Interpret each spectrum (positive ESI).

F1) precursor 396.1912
120.044=6 (C7H6NO+)
132.044=30 (C8H6NO+)
146.060=7 (C9H8NO+)
148.167=5
160.075=8 (C10H10NO+)
160.112=100 (C11H14N+)
188.107=38 (C12H14NO+)
209.092=32 (C10H13N2O3+)
216.021=35
233.128=82 (C13H17N2O2+)
249.123=91 (C13H17N2O3+)
Assignment: Ion C22H26N3O4+, likely [M+H]+ of C22H25N3O4; structure open. Confidence 0.88. Retention time: 5.1 min.

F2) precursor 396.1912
70.065=20 (C4H8N+)
79.951=5
96.081=7 (C6H10N+)
120.045=31 (C7H6NO+)
121.028=12 (C7H5O2+)
130.086=5 (C6H12NO2+)
132.044=65 (C8H6NO+)
146.060=21 (C9H8NO+)
160.112=100 (C11H14N+)
188.107=10 (C12H14NO+)
209.091=7 (C10H13N2O3+)
221.115=8
226.826=5
233.128=55 (C13H17N2O2+)
249.123=31 (C13H17N2O3+)
Assignment: Ion C22H26N3O4+, likely [M+H]+ of C22H25N3O4; structure open. Confidence 0.87. Retention time: 5.3 min.

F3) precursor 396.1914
70.065=6 (C4H8N+)
90.894=2
95.047=3
120.045=4 (C7H6NO+)
132.044=33 (C8H6NO+)
144.081=5 (C10H10N+)
146.060=4
160.112=44 (C11H14N+)
172.113=3
188.106=4
189.102=4
201.138=100 (C13H17N2+)
209.093=4 (C10H13N2O3+)
233.127=10 (C13H17N2O2+)
249.123=11 (C13H17N2O3+)
304.252=3
307.130=4
348.170=12 (C21H22N3O2+ (CH4O2 lost))
363.191=4
Assignment: Tentative composition C22H26N3O4+. Confidence 0.70. Retention time: 5.6 min.

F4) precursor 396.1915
70.065=2
120.045=6 (C7H6NO+)
132.044=9 (C8H6NO+)
144.080=6 (C10H10N+)
146.060=2
160.112=25 (C11H14N+)
188.107=10 (C12H14NO+)
199.122=2
201.138=100 (C13H17N2+)
209.092=7 (C10H13N2O3+)
216.025=9
217.133=22 (C13H17N2O+)
233.128=14 (C13H17N2O2+)
249.122=11 (C13H17N2O3+)
307.131=14 (C18H17N3O2+•)
348.170=13 (C21H22N3O2+ (CH4O2 lost))
362.187=24
363.194=69
Assignment: Ion C22H26N3O4+, likely [M+H]+ of C22H25N3O4; structure open. Confidence 0.70. Retention time: 5.7 min.

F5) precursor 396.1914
120.044=3
144.081=8 (C10H10N+)
148.040=2
160.112=14 (C11H14N+)
188.107=12 (C12H14NO+)
199.123=2
201.138=100 (C13H17N2+)
209.091=3
216.025=12
217.134=21 (C13H17N2O+)
233.128=11 (C13H17N2O2+)
249.123=7 (C13H17N2O3+)
307.130=15 (C18H17N3O2+•)
348.169=13 (C21H22N3O2+ (CH4O2 lost))
362.187=19
363.194=66
Assignment: Tentative composition C22H26N3O4+. Confidence 0.70. Retention time: 5.7 min.

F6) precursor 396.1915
160.112=12 (C11H14N+)
181.845=5
188.106=12 (C12H14NO+)
201.138=100 (C13H17N2+)
216.032=29
217.134=26 (C13H17N2O+)
233.127=10 (C13H17N2O2+)
304.246=7
307.131=7
348.170=18 (C21H22N3O2+ (CH4O2 lost))
362.186=19
363.194=93
Assignment: Tentative composition C22H26N3O4+. Confidence 0.70. Retention time: 5.8 min.

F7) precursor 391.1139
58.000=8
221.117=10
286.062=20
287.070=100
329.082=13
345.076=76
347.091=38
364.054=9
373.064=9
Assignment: No confident match or formula. Retention time: 5.8 min.

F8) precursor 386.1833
55.054=6 (C4H7+)
70.065=19 (C4H8N+)
74.060=16 (C3H8NO+)
114.091=50 (C6H12NO+)
117.057=11 (C8H7N+•)
118.065=9 (C8H8N+ (piece *c1c[nH]c2ccccc12))
130.065=44 (C9H8N+ indolylmethyl (quinolinium))
144.081=18 (C10H10N+)
156.080=3
157.088=27 (C11H11N+•)
172.112=100 (C12H14N+ (piece *C(C)(C)Cc1c[nH]c2ccccc12))
221.112=3
Assignment: Best structure, with high confidence: Bucindolol, CC(C)(Cc1c[nH]c2ccccc12)NCC(O)COc1ccccc1C#N (C22H25N3O2, [M+Na]+). Confidence 0.92. Retention time: 5.9 min.
Chance of each structure for C22H25N3O2 [M+Na]+: Bucindolol, CC(C)(Cc1c[nH]c2ccccc12)NCC(O)COc1ccccc1C#N (92%) | not listed (8%)

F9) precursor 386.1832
74.060=2
114.091=14 (C6H12NO+)
142.026=1
144.081=1
172.112=24 (C12H14N+ (piece *C(C)(C)Cc1c[nH]c2ccccc12))
184.037=2
198.052=20 (C10H9NNaO2+)
211.120=1
215.079=2
216.130=1
245.164=3 (C15H21N2O+ (piece *CC(O)CNC(C)(C)Cc1c[nH]c2ccccc12))
267.147=23 (C15H20N2NaO+)
386.183=100 (precursor)
Assignment: [M+Na]+, C22H25N3O2, CC(C)(Cc1c[nH]c2ccccc12)NCC(O)COc1ccccc1C#N, Bucindolol [level 2]. Retention time: 5.9 min.

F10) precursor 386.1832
70.065=4
74.060=7
114.091=45 (C6H12NO+)
130.065=3 (C9H8N+)
144.081=5
172.112=100 (C12H14N+)
184.036=2
198.052=21 (C10H9NNaO2+)
267.146=13 (C15H20N2NaO+)
386.184=25 (precursor)
Assignment: Tentative: Bucindolol (C22H25N3O2, [M+Na]+), CC(C)(Cc1c[nH]c2ccccc12)NCC(O)COc1ccccc1C#N, or a close isomer. Retention time: 5.9 min.

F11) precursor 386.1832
55.054=7 (C4H7+)
56.050=3
70.065=18 (C4H8N+)
74.060=13 (C3H8NO+)
114.091=52 (C6H12NO+)
117.057=12 (C8H7N+•)
118.065=9 (C8H8N+ (piece *c1c[nH]c2ccccc12))
130.065=42 (C9H8N+ indolylmethyl (quinolinium))
144.081=22 (C10H10N+)
156.081=3
157.089=29 (C11H11N+•)
172.112=100 (C12H14N+ (piece *C(C)(C)Cc1c[nH]c2ccccc12))
Assignment: Best structure, with high confidence: Bucindolol, CC(C)(Cc1c[nH]c2ccccc12)NCC(O)COc1ccccc1C#N (C22H25N3O2, [M+Na]+). Confidence 0.92. Retention time: 5.9 min.
Chance of each structure for C22H25N3O2 [M+Na]+: Bucindolol, CC(C)(Cc1c[nH]c2ccccc12)NCC(O)COc1ccccc1C#N (92%) | not listed (8%)

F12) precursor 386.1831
74.060=2
114.091=15 (C6H12NO+)
144.080=1
172.112=24 (C12H14N+ (piece *C(C)(C)Cc1c[nH]c2ccccc12))
184.037=2
198.052=22 (C10H9NNaO2+)
198.073=1
211.120=1
215.079=1
216.114=1
245.165=3 (C15H21N2O+ (piece *CC(O)CNC(C)(C)Cc1c[nH]c2ccccc12))
267.147=23 (C15H20N2NaO+)
386.183=100 (precursor)
Assignment: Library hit: Bucindolol; C22H25N3O2; [M+Na]+; CC(C)(Cc1c[nH]c2ccccc12)NCC(O)COc1ccccc1C#N. Retention time: 5.9 min.

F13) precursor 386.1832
70.065=3
74.060=8
114.091=50 (C6H12NO+)
130.065=3 (C9H8N+ indolylmethyl (quinolinium))
144.080=5
172.112=100 (C12H14N+ (piece *C(C)(C)Cc1c[nH]c2ccccc12))
198.052=22 (C10H9NNaO2+)
267.146=15 (C15H20N2NaO+)
386.184=28 (precursor)
Assignment: Level 2: Bucindolol | C22H25N3O2 | [M+Na]+ | CC(C)(Cc1c[nH]c2ccccc12)NCC(O)COc1ccccc1C#N. Retention time: 5.9 min.

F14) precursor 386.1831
52.043=3
70.065=23 (C4H8N+)
74.060=7 (C3H8NO+)
98.102=3
114.091=62 (C6H12NO+)
117.057=8
118.065=7 (C8H8N+ (piece *c1c[nH]c2ccccc12))
130.065=48 (C9H8N+ indolylmethyl (quinolinium))
144.081=16 (C10H10N+)
157.088=30 (C11H11N+•)
161.006=4
172.112=100 (C12H14N+ (piece *C(C)(C)Cc1c[nH]c2ccccc12))
221.120=5
Assignment: Best structure, with high confidence: Bucindolol, CC(C)(Cc1c[nH]c2ccccc12)NCC(O)COc1ccccc1C#N (C22H25N3O2, [M+Na]+). Confidence 0.92. Retention time: 6.0 min.
Chance of each structure for C22H25N3O2 [M+Na]+: Bucindolol, CC(C)(Cc1c[nH]c2ccccc12)NCC(O)COc1ccccc1C#N (92%) | not listed (8%)

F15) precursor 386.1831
70.065=1
74.060=2
114.091=14 (C6H12NO+)
144.080=1
172.112=23 (C12H14N+ (piece *C(C)(C)Cc1c[nH]c2ccccc12))
184.037=1
198.052=20 (C10H9NNaO2+)
211.120=1
215.079=2
216.116=2
245.165=3 (C15H21N2O+ (piece *CC(O)CNC(C)(C)Cc1c[nH]c2ccccc12))
267.113=1
267.146=22 (C15H20N2NaO+)
386.183=100 (precursor)
Assignment: C22H25N3O2, seen as [M+Na]+. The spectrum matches Bucindolol, CC(C)(Cc1c[nH]c2ccccc12)NCC(O)COc1ccccc1C#N (MSI level 2). Retention time: 6.0 min.

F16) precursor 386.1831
74.060=8
114.091=42 (C6H12NO+)
144.081=5
172.112=100 (C12H14N+ (piece *C(C)(C)Cc1c[nH]c2ccccc12))
198.052=20 (C10H9NNaO2+)
267.146=14 (C15H20N2NaO+)
386.183=27 (precursor)
Assignment: Level 2: Bucindolol | C22H25N3O2 | [M+Na]+ | CC(C)(Cc1c[nH]c2ccccc12)NCC(O)COc1ccccc1C#N. Retention time: 6.0 min.

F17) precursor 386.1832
74.060=1
85.969=1
114.091=15 (C6H12NO+)
172.112=21 (C12H14N+ (piece *C(C)(C)Cc1c[nH]c2ccccc12))
184.037=1
198.052=19 (C10H9NNaO2+)
211.119=1
216.113=2
216.137=2
245.164=2 (C15H21N2O+ (piece *CC(O)CNC(C)(C)Cc1c[nH]c2ccccc12))
265.029=1
267.114=1
267.146=21 (C15H20N2NaO+)
279.832=1
386.183=100 (precursor)
Assignment: [M+Na]+ of Bucindolol (C22H25N3O2); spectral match. CC(C)(Cc1c[nH]c2ccccc12)NCC(O)COc1ccccc1C#N Regioisomers cannot be ruled out by MS2. Retention time: 6.0 min.

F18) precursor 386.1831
114.091=3 (C6H12NO+)
160.837=3
172.113=5 (C12H14N+ (piece *C(C)(C)Cc1c[nH]c2ccccc12))
198.053=11 (C10H9NNaO2+)
216.137=8 (C14H18NO+)
247.740=2
267.147=11 (C15H20N2NaO+)
278.059=2
304.263=2
356.365=2
386.183=100 (precursor)
Assignment: Best structure, with high confidence: Bucindolol, CC(C)(Cc1c[nH]c2ccccc12)NCC(O)COc1ccccc1C#N (C22H25N3O2, [M+Na]+). Confidence 0.92. Retention time: 6.0 min.
Chance of each structure for C22H25N3O2 [M+Na]+: Bucindolol, CC(C)(Cc1c[nH]c2ccccc12)NCC(O)COc1ccccc1C#N (92%) | not listed (8%)

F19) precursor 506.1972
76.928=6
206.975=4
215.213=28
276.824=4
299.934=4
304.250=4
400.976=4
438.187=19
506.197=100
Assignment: No confident match or formula. Retention time: 6.1 min.

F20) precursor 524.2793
91.054=61 (C7H7+)
93.070=2
95.049=4 (C6H7O+)
105.070=23 (C8H9+)
107.049=46 (C7H7O+)
107.085=7
119.085=9 (C9H11+)
121.065=13 (C8H9O+)
133.101=100 (C10H13+)
135.080=43 (C9H11O+)
147.117=2
161.132=4
175.148=6
200.117=73 (C12H17NaO+•)
217.195=24 (C16H25+)
227.127=3
268.167=2
284.198=15 (C17H27NNaO+)
Assignment: [M+Na]+ of C29H43NO4S. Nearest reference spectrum Avasimibe, CC(C)c1cc(C(C)C)c(CC(=O)NS(=O)(=O)Oc2c(C(C)C)cccc2C(C)C)c(C(C)C)c1; the fit is partial, so an isomer is as likely. Retention time: 6.5 min.

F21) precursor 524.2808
91.054=5 (C7H7+ benzyl/tropylium)
107.049=3 (C7H7O+)
133.101=10 (C10H13+)
135.080=8 (C9H11O+)
200.117=100 (C12H17NaO+•)
217.195=5 (C16H25+ (piece *Cc1c(C(C)C)cc(C(C)C)cc1C(C)C))
241.144=3
280.097=3
284.198=18 (C17H27NNaO+)
418.271=3 (C26H37NNaO2+)
524.283=2 (precursor)
Assignment: C29H43NO4S, seen as [M+Na]+. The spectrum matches Avasimibe, CC(C)c1cc(C(C)C)c(CC(=O)NS(=O)(=O)Oc2c(C(C)C)cccc2C(C)C)c(C(C)C)c1 (MSI level 2). Retention time: 6.5 min.

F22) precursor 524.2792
91.054=58 (C7H7+)
95.049=2 (C6H7O+)
105.070=21 (C8H9+)
107.049=47 (C7H7O+)
107.085=7
119.085=9 (C9H11+)
121.065=12 (C8H9O+)
133.101=100 (C10H13+)
135.080=41 (C9H11O+)
147.116=2
161.131=3
175.147=8
200.117=73 (C12H17NaO+•)
217.195=25 (C16H25+)
268.166=2
284.198=13 (C17H27NNaO+)
Assignment: [M+Na]+ of C29H43NO4S. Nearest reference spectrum Avasimibe, CC(C)c1cc(C(C)C)c(CC(=O)NS(=O)(=O)Oc2c(C(C)C)cccc2C(C)C)c(C(C)C)c1; the fit is partial, so an isomer is as likely. Retention time: 6.5 min.

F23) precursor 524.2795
91.054=6 (C7H7+ benzyl/tropylium)
107.049=3 (C7H7O+)
133.101=10 (C10H13+)
135.080=9 (C9H11O+)
200.117=100 (C12H17NaO+•)
217.195=6 (C16H25+ (piece *Cc1c(C(C)C)cc(C(C)C)cc1C(C)C))
218.128=2
241.143=5
280.097=3
284.198=20 (C17H27NNaO+)
418.270=3 (C26H37NNaO2+)
524.280=2 (precursor)
Assignment: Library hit: Avasimibe; C29H43NO4S; [M+Na]+; CC(C)c1cc(C(C)C)c(CC(=O)NS(=O)(=O)Oc2c(C(C)C)cccc2C(C)C)c(C(C)C)c1. Retention time: 6.5 min.

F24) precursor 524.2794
91.054=62 (C7H7+)
95.049=2 (C6H7O+)
105.070=21 (C8H9+)
107.049=45 (C7H7O+)
107.085=7
119.085=11 (C9H11+)
121.065=14 (C8H9O+)
133.101=100 (C10H13+)
135.080=42 (C9H11O+)
161.132=3
175.147=7
200.117=78 (C12H17NaO+•)
217.195=23 (C16H25+)
240.135=2 (C14H19NNaO+)
268.167=2
284.198=17 (C17H27NNaO+)
Assignment: [M+Na]+ of C29H43NO4S. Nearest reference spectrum Avasimibe, CC(C)c1cc(C(C)C)c(CC(=O)NS(=O)(=O)Oc2c(C(C)C)cccc2C(C)C)c(C(C)C)c1; the fit is partial, so an isomer is as likely. Retention time: 6.5 min.

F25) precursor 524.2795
91.054=5 (C7H7+ benzyl/tropylium)
107.049=3 (C7H7O+)
133.101=10 (C10H13+)
135.080=8 (C9H11O+)
200.117=100 (C12H17NaO+•)
217.195=6 (C16H25+ (piece *Cc1c(C(C)C)cc(C(C)C)cc1C(C)C))
218.128=2
241.144=4
280.096=3 (C17H14NO3+)
284.198=19 (C17H27NNaO+)
418.271=3 (C26H37NNaO2+)
524.279=2 (precursor)
Assignment: [M+Na]+, C29H43NO4S, CC(C)c1cc(C(C)C)c(CC(=O)NS(=O)(=O)Oc2c(C(C)C)cccc2C(C)C)c(C(C)C)c1, Avasimibe [level 2]. Retention time: 6.5 min.

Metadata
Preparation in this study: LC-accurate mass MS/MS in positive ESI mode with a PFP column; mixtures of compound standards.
This injection: run type: standard; method: positive ESI, PFP column; material: mixture of reference compounds (metabolites and exposome chemicals)
Data set: 2022 CASMI Contest - Raw Data
